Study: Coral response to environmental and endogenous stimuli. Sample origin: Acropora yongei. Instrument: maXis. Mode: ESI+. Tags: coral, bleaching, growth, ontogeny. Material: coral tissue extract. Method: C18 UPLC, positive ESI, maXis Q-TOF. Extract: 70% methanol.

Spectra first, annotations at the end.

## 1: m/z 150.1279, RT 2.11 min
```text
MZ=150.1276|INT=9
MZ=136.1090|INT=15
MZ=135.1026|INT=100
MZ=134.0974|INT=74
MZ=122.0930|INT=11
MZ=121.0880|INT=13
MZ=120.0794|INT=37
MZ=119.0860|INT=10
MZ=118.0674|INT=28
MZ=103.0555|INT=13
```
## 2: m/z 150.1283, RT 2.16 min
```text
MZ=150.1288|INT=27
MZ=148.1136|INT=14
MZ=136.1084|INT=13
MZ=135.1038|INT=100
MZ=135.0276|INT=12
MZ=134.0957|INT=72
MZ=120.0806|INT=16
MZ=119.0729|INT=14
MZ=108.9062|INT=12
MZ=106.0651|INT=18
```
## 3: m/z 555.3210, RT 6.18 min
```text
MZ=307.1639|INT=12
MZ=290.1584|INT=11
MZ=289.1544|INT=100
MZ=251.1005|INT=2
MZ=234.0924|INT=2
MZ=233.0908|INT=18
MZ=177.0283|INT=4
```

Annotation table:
1 (150.1279): Ion formula C10H16N+; adduct and structure open.
Annotated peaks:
- 119.0860: C9H11+ (CH5N lost)
- 120.0794: C8H10N+ (C2H6 lost)
- 134.0974: C9H12N+ (CH4 lost)
- 150.1276: precursor
2 (150.1283): Ion formula C10H16N+; adduct and structure open.
Annotated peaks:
- 106.0651: C7H8N+ (C3H8 lost)
- 120.0806: C8H10N+ (C2H6 lost)
- 134.0957: C9H12N+ (CH4 lost)
- 150.1288: precursor
3 (555.3210): Ion formula C24H54NaO8P2+; adduct and structure open.
Annotated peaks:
- 233.0908: C8H19NaO4P+
